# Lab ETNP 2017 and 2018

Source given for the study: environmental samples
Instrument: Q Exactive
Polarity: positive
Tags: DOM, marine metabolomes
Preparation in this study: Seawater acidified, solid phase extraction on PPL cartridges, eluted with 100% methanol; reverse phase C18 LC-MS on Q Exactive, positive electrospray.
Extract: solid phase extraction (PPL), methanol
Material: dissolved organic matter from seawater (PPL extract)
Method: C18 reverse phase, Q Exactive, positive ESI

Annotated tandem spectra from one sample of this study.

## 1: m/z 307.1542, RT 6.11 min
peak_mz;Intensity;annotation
109.065;24;C7H9O+
119.086;24;C9H11+
145.101;30;
157.101;25;C12H13+
159.117;32;C12H15+
171.117;23;C13H15+
173.096;27;C12H13O+
173.133;22;C13H17+
187.112;32;C13H15O+
201.127;35;C14H17O+
205.123;22;C13H17O2+
215.107;23;C14H15O2+ loss of C3H8O3
215.143;26;C15H19O+ loss of C2H4O4
229.123;26;C15H17O2+ loss of C2H6O3
243.138;50;C16H19O2+ loss of CH2O2 + H2O
247.133;24;C15H19O3+ loss of C2H4O2
261.149;41;C16H21O3+ loss of CH2O2
271.133;31;C17H19O3+ loss of 2 H2O
271.169;26;
289.144;60;C17H21O4+ loss of H2O
289.180;36;
307.154;100;C17H23O5+ precursor
Result: Ion formula C17H23O5+; adduct and structure open.

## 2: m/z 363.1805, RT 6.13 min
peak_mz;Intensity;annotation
107.086;23;C8H11+
157.101;26;C12H13+
171.117;28;C13H15+
173.096;24;C12H13O+
183.117;25;C14H15+
211.113;23;C15H15O+
225.128;25;C16H17O+
229.122;26;C15H17O2+
243.138;24;C16H19O2+
257.154;26;C17H21O2+
271.134;26;C17H19O3+ loss of C3H8O3
271.169;29;C18H23O2+ loss of C2H4O4
281.154;31;C19H21O2+ loss of CH6O4
285.149;32;C18H21O3+ loss of C2H6O3
299.129;30;C18H19O4+ loss of C2H8O2
299.165;55;C19H23O3+ loss of CH2O2 + H2O
317.139;28;C18H21O5+ loss of C2H6O
317.175;36;C19H25O4+ loss of CH2O2
327.160;49;C20H23O4+ loss of 2 H2O
345.133;31;
345.171;79;C20H25O5+ loss of H2O
363.181;100;C20H27O6+ precursor
Result: Ion formula C20H27O6+; adduct and structure open.

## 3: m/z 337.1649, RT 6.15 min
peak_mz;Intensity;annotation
107.086;33;C8H11+
109.065;32;C7H9O+
133.101;32;
145.102;36;
157.101;35;C12H13+
159.117;37;C12H15+
171.117;34;C13H15+
173.096;33;C12H13O+
185.133;36;C14H17+
187.112;32;C13H15O+
213.128;33;C15H17O+
227.143;37;C16H19O+
231.138;47;C15H19O2+
245.154;51;C16H21O2+ loss of C2H4O4
255.138;51;C17H19O2+ loss of CH6O4
259.133;38;C16H19O3+ loss of C2H6O3
273.149;89;C17H21O3+ loss of CH2O2 + H2O
277.144;31;C16H21O4+ loss of C2H4O2
291.159;55;C17H23O4+ loss of CH2O2
301.144;64;C18H21O4+ loss of 2 H2O
319.155;97;C18H23O5+ loss of H2O
337.164;100;C18H25O6+ precursor
Result: Ion C18H25O6+, likely [M+H]+ of C18H24O6; structure open.

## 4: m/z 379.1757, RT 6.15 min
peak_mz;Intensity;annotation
107.086;24;C8H11+
119.086;27;C9H11+
133.101;24;
135.080;22;C9H11O+
145.102;23;
157.101;27;C12H13+
171.117;24;C13H15+
173.097;22;C12H13O+
213.128;21;C15H17O+
215.107;22;C14H15O2+
227.143;25;C16H19O+
255.139;30;C17H19O2+
269.154;41;C18H21O2+
273.149;23;C17H21O3+
287.164;29;C18H23O3+ loss of C2H4O4
297.149;42;C19H21O3+ loss of CH6O4
301.144;28;C18H21O4+ loss of C2H6O3
315.159;61;C19H23O4+ loss of CH2O2 + H2O
333.170;38;C19H25O5+ loss of CH2O2
343.154;42;C20H23O5+ loss of 2 H2O
361.165;65;C20H25O6+ loss of H2O
379.175;100;C20H27O7+ precursor
Result: Ion C20H27O7+, likely [M+H]+ of C20H26O7; structure open.

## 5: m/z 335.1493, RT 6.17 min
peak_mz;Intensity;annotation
107.086;22;C8H11+
109.065;24;C7H9O+
119.086;23;C9H11+
133.101;21;
145.101;29;
157.101;26;C12H13+
159.117;30;C12H15+
171.117;31;C13H15+
173.096;23;C12H13O+
183.117;22;C14H15+
187.112;26;C13H15O+
201.128;21;C14H17O+
229.123;36;C15H17O2+
243.138;38;C16H19O2+ loss of C2H4O4
271.133;53;C17H19O3+ loss of CH2O2 + H2O
271.169;38;
289.144;54;C17H21O4+ loss of CH2O2
299.128;23;C18H19O4+ loss of 2 H2O
299.164;37;
317.139;54;C18H21O5+ loss of H2O
317.175;49;
335.149;100;C18H23O6+ precursor
Result: Ion C18H23O6+, likely [M+H]+ of C18H22O6; structure open.

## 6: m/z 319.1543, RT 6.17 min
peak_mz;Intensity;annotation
105.070;11;C8H9+
107.086;13;C8H11+
119.086;11;C9H11+
135.044;100;C8H7O2+
145.101;12;
157.101;16;C12H13+
159.117;16;C12H15+
171.117;17;C13H15+
185.133;15;C14H17+
187.112;11;C13H15O+
213.127;17;C15H17O+
227.143;18;C16H19O+ loss of C2H4O4
241.122;13;C16H17O2+ loss of C2H6O3
245.154;11;C16H21O2+ loss of C2H2O3
255.138;23;C17H19O2+ loss of CH2O2 + H2O
259.132;11;C16H19O3+ loss of C2H4O2
273.149;30;C17H21O3+ loss of CH2O2
283.134;13;C18H19O3+ loss of 2 H2O
283.170;15;
301.144;32;C18H21O4+ loss of H2O
301.181;22;
319.154;68;C18H23O5+ precursor
Result: Ion formula C18H23O5+; adduct and structure open.

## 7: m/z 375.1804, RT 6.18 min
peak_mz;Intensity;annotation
83.049;34;C5H7O+
93.070;14;C7H9+
107.086;18;C8H11+
111.044;18;C6H7O2+
129.055;100;C6H9O3+
133.101;14;
149.133;15;C11H17+
157.101;15;C12H13+
167.143;85;C11H19O+
239.164;71;C14H23O3+
243.138;16;C16H19O2+
267.139;15;C18H19O2+
271.133;17;C17H19O3+
285.149;16;C18H21O3+ loss of C3H6O3
313.144;27;C19H21O4+ loss of C2H6O2
313.181;19;C20H25O3+ loss of CH2O3
315.159;15;C19H23O4+ loss of C2H4O2
331.154;27;C19H23O5+ loss of C2H4O
341.139;16;C20H21O5+ loss of CH6O
341.176;17;
359.150;33;C20H23O6+ loss of CH4
359.187;19;
Result: Ion formula C21H27O6+; adduct and structure open.

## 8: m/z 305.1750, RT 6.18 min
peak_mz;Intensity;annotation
157.101;10;C12H13+
159.117;8;C12H15+
161.096;9;C11H13O+
171.117;10;C13H15+
173.133;7;C13H17+
185.133;9;C14H17+
187.112;8;C13H15O+
199.112;7;C14H15O+
201.127;9;C14H17O+
213.127;8;C15H17O+ loss of C3H8O3
221.118;35;C13H17O3+ loss of C5H8O
227.143;10;C16H19O+ loss of C2H6O3
241.122;8;C16H17O2+ loss of C2H8O2
241.159;9;C17H21O+ loss of CH2O2 + H2O
245.117;7;C15H17O3+ loss of C3H8O
245.153;9;C16H21O2+ loss of C2H4O2
259.134;11;C16H19O3+ loss of C2H6O
259.170;9;C17H23O2+ loss of CH2O2
269.154;10;C18H21O2+ loss of 2 H2O
287.129;11;
287.165;24;C18H23O3+ loss of H2O
305.175;100;C18H25O4+ precursor
Result: Ion formula C18H25O4+; adduct and structure open.

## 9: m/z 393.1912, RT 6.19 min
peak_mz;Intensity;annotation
107.086;34;C8H11+
109.065;35;C7H9O+
119.086;38;C9H11+
145.101;35;
157.101;31;C12H13+
171.117;36;C13H15+
177.091;32;C11H13O2+
241.123;32;C16H17O2+
255.138;41;C17H19O2+
269.153;33;C18H21O2+
283.134;34;C18H19O3+
283.169;38;C19H23O2+
301.144;39;C18H21O4+ loss of C3H8O3
311.164;54;C20H23O3+ loss of CH6O4
329.138;40;C19H21O5+ loss of C2H8O2
329.175;61;C20H25O4+ loss of CH2O2 + H2O
347.150;43;C19H23O6+ loss of C2H6O
357.133;31;
357.171;59;C21H25O5+ loss of 2 H2O
375.143;56;
375.181;67;C21H27O6+ loss of H2O
393.191;100;C21H29O7+ precursor
Result: Ion C21H29O7+, likely [M+H]+ of C21H28O7; structure open. Class: Prenol lipids.

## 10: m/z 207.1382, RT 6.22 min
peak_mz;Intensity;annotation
83.049;11;C5H7O+
91.054;4;C7H7+
95.086;10;C7H11+
105.070;8;C8H9+
107.086;10;C8H11+
109.065;7;C7H9O+ loss of C6H10O
119.086;12;C9H11+ loss of C4H8O2
121.101;8;
123.081;100;C8H11O+ loss of C5H8O
133.101;11;
145.101;4;
147.081;7;C10H11O+ loss of C3H8O
147.117;13;C11H15+ loss of C2H4O2
149.096;15;C10H13O+ loss of C3H6O
151.076;4;C9H11O2+ loss of C4H8
161.096;12;C11H13O+ loss of C2H6O
161.133;13;C12H17+ loss of CH2O2
165.128;12;C11H17O+ loss of C2H2O
171.117;9;C13H15+ loss of 2 H2O
189.091;6;
189.127;30;C13H17O+ loss of H2O
207.138;70;C13H19O2+ precursor
Result: Ion formula C13H19O2+; adduct and structure open.
Chance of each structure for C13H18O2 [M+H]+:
- 4-Oxo-b-ionone, CC(=O)C=CC1=C(C)C(=O)CCC1(C)C, p=8%
- 3,5,5-trimethyl-4-[(E)-3-oxobut-1-enyl]cyclohex-2-en-1-one, CC(=O)C=CC1C(C)=CC(=O)CC1(C)C, p=5%
- CC1=CCC2(O1)C(C)=CC(=O)CC2(C)C, p=5%
- something else, p=82%

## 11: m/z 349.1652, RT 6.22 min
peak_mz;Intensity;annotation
107.086;30;C8H11+
119.086;24;C9H11+
145.101;25;
157.101;26;C12H13+
159.117;23;C12H15+
171.117;27;C13H15+
173.097;23;C12H13O+
197.132;24;C15H17+
201.128;23;C14H17O+
229.123;26;C15H17O2+
239.143;24;C17H19O+
243.138;35;C16H19O2+
257.154;37;C17H21O2+ loss of C2H4O4
267.139;23;C18H19O2+ loss of CH6O4
271.134;27;C17H19O3+ loss of C2H6O3
285.149;62;C18H21O3+ loss of CH2O2 + H2O
303.160;53;C18H23O4+ loss of CH2O2
313.144;43;C19H21O4+ loss of 2 H2O
313.181;23;
331.155;67;C19H23O5+ loss of H2O
331.191;28;
349.164;100;C19H25O6+ precursor
Result: Ion formula C19H25O6+; adduct and structure open.

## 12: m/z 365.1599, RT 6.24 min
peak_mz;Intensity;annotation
105.070;41;C8H9+
107.086;34;C8H11+
119.086;40;C9H11+
133.101;41;
145.101;40;
157.101;39;C12H13+
159.117;41;C12H15+
171.117;50;C13H15+
185.132;35;C14H17+
213.128;34;C15H17O+
255.138;45;C17H19O2+
259.133;35;C16H19O3+
273.149;36;C17H21O3+ loss of C2H4O4
283.133;42;C18H19O3+ loss of CH6O4
301.144;70;C18H21O4+ loss of CH2O2 + H2O
301.180;40;
319.155;56;C18H23O5+ loss of CH2O2
329.138;52;C19H21O5+ loss of 2 H2O
329.175;49;
347.149;75;C19H23O6+ loss of H2O
347.186;54;
365.159;100;C19H25O7+ precursor
Result: Ion C19H25O7+, likely [M+H]+ of C19H24O7; structure open.

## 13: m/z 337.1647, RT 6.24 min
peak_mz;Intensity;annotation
81.070;47;C6H9+
91.054;36;C7H7+
93.070;59;C7H9+
95.086;55;C7H11+
105.070;40;C8H9+
107.086;48;C8H11+
119.086;52;C9H11+
121.101;41;
133.101;40;
145.101;44;
157.101;36;C12H13+
159.117;46;C12H15+
171.117;38;C13H15+
213.128;36;C15H17O+
231.138;52;C15H19O2+
245.154;48;C16H21O2+ loss of C2H4O4
255.138;46;C17H19O2+ loss of CH6O4
273.149;84;C17H21O3+ loss of CH2O2 + H2O
291.159;57;C17H23O4+ loss of CH2O2
301.144;64;C18H21O4+ loss of 2 H2O
319.155;100;C18H23O5+ loss of H2O
337.164;76;C18H25O6+ precursor
Result: Ion C18H25O6+, likely [M+H]+ of C18H24O6; structure open.

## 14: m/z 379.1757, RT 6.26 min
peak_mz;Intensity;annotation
107.086;29;C8H11+
119.086;25;C9H11+
133.101;25;
145.102;24;
157.101;29;C12H13+
159.117;24;C12H15+
161.096;25;C11H13O+
171.117;28;C13H15+
187.112;24;C13H15O+
199.112;26;C14H15O+
227.143;31;C16H19O+
255.138;35;C17H19O2+
269.154;36;C18H21O2+
273.149;32;C17H21O3+
287.164;30;C18H23O3+ loss of C2H4O4
297.149;40;C19H21O3+ loss of CH6O4
301.144;28;C18H21O4+ loss of C2H6O3
315.160;58;C19H23O4+ loss of CH2O2 + H2O
333.170;44;C19H25O5+ loss of CH2O2
343.154;48;C20H23O5+ loss of 2 H2O
361.165;71;C20H25O6+ loss of H2O
379.175;100;C20H27O7+ precursor
Result: Ion C20H27O7+, likely [M+H]+ of C20H26O7; structure open.

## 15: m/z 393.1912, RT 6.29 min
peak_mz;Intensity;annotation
93.070;27;C7H9+
105.070;26;C8H9+
107.086;31;C8H11+
119.086;31;C9H11+
123.080;28;C8H11O+
135.081;26;C9H11O+
145.101;32;
157.101;29;C12H13+
171.117;27;C13H15+
173.096;29;C12H13O+
241.122;33;C16H17O2+
269.154;34;C18H21O2+
283.170;31;C19H23O2+
301.144;29;C18H21O4+ loss of C3H8O3
311.164;41;C20H23O3+ loss of CH6O4
329.140;27;C19H21O5+ loss of C2H8O2
329.175;54;C20H25O4+ loss of CH2O2 + H2O
347.149;28;C19H23O6+ loss of C2H6O
357.170;56;C21H25O5+ loss of 2 H2O
375.143;45;
375.181;62;C21H27O6+ loss of H2O
393.191;100;C21H29O7+ precursor
Result: Ion C21H29O7+, likely [M+H]+ of C21H28O7; structure open. Class: Prenol lipids.

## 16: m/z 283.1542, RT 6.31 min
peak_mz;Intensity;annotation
95.086;28;C7H11+
97.065;64;C6H9O+
107.086;33;C8H11+
121.065;30;C8H9O+
121.101;27;
123.081;26;C8H11O+
133.101;28;
155.107;48;C9H15O2+
159.117;29;C12H15+
167.071;30;C9H11O3+
179.107;45;C11H15O2+
205.123;50;C13H17O2+ loss of C2H6O3
207.102;35;C12H15O3+ loss of C3H8O2
219.139;43;C14H19O2+ loss of CH2O2 + H2O
223.133;72;C13H19O3+ loss of C2H4O2
225.112;81;C12H17O4+ loss of C3H6O
233.118;29;C14H17O3+ loss of CH6O2
237.148;36;C14H21O3+ loss of CH2O2
247.133;40;C15H19O3+ loss of 2 H2O
251.128;50;C14H19O4+ loss of CH4O
265.143;100;C15H21O4+ loss of H2O
283.151;30;C15H23O5+ precursor
Result: Ion formula C15H23O5+; adduct and structure open.

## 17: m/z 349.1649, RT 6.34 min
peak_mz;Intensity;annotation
107.086;22;C8H11+
119.086;20;C9H11+
123.081;20;C8H11O+
145.101;22;
157.102;23;C12H13+
159.117;22;C12H15+
171.117;25;C13H15+
187.112;21;C13H15O+
197.133;20;C15H17+
225.128;21;C16H17O+
229.122;24;C15H17O2+
243.139;33;C16H19O2+
257.154;30;C17H21O2+ loss of C2H4O4
267.139;23;C18H19O2+ loss of CH6O4
271.134;28;C17H19O3+ loss of C2H6O3
285.149;51;C18H21O3+ loss of CH2O2 + H2O
303.160;50;C18H23O4+ loss of CH2O2
313.144;35;C19H21O4+ loss of 2 H2O
313.180;22;
331.155;63;C19H23O5+ loss of H2O
331.191;29;
349.164;100;C19H25O6+ precursor
Result: Ion formula C19H25O6+; adduct and structure open.

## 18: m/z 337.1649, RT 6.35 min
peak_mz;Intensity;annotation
107.086;34;C8H11+
109.065;32;C7H9O+
119.086;38;C9H11+
133.101;30;
145.102;33;
157.101;30;C12H13+
159.117;33;C12H15+
171.117;37;C13H15+
185.132;39;C14H17+
213.128;31;C15H17O+
217.122;35;C14H17O2+
227.143;35;C16H19O+
231.138;39;C15H19O2+
245.154;44;C16H21O2+ loss of C2H4O4
255.138;49;C17H19O2+ loss of CH6O4
259.133;36;C16H19O3+ loss of C2H6O3
273.149;81;C17H21O3+ loss of CH2O2 + H2O
291.160;56;C17H23O4+ loss of CH2O2
301.144;61;C18H21O4+ loss of 2 H2O
305.149;31;
319.154;97;C18H23O5+ loss of H2O
337.167;100;C18H25O6+ precursor
Result: Ion C18H25O6+, likely [M+H]+ of C18H24O6; structure open.

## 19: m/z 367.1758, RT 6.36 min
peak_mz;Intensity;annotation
107.086;46;C8H11+
117.091;65;C6H13O2+
119.086;51;C9H11+
123.080;44;C8H11O+
133.101;46;
145.102;52;
157.101;44;C12H13+
159.117;48;C12H15+
161.096;43;C11H13O+
187.112;44;C13H15O+
201.127;43;C14H17O+
229.123;49;C15H17O2+
243.138;59;C16H19O2+
257.154;50;C17H21O2+
261.148;40;
285.149;79;C18H21O3+ loss of CH6O4
289.144;54;C17H21O4+ loss of C2H6O3
303.159;91;C18H23O4+ loss of CH2O2 + H2O
321.171;63;C18H25O5+ loss of CH2O2
331.154;80;C19H23O5+ loss of 2 H2O
349.165;87;C19H25O6+ loss of H2O
367.175;100;C19H27O7+ precursor
Result: Ion C19H27O7+, likely [M+H]+ of C19H26O7; structure open.

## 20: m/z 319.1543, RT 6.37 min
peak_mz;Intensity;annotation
107.086;19;C8H11+
119.086;19;C9H11+
133.101;20;
143.086;20;C11H11+
145.101;27;
157.101;27;C12H13+
159.117;26;C12H15+
171.117;27;C13H15+
173.096;20;C12H13O+
185.132;23;C14H17+
199.112;21;C14H15O+
213.128;27;C15H17O+
227.144;27;C16H19O+ loss of C2H4O4
255.139;45;C17H19O2+ loss of CH2O2 + H2O
259.133;23;C16H19O3+ loss of C2H4O2
273.149;57;C17H21O3+ loss of CH2O2
273.185;19;
283.134;26;C18H19O3+ loss of 2 H2O
283.170;25;
301.144;50;C18H21O4+ loss of H2O
301.180;44;
319.155;100;C18H23O5+ precursor
Result: Ion formula C18H23O5+; adduct and structure open.
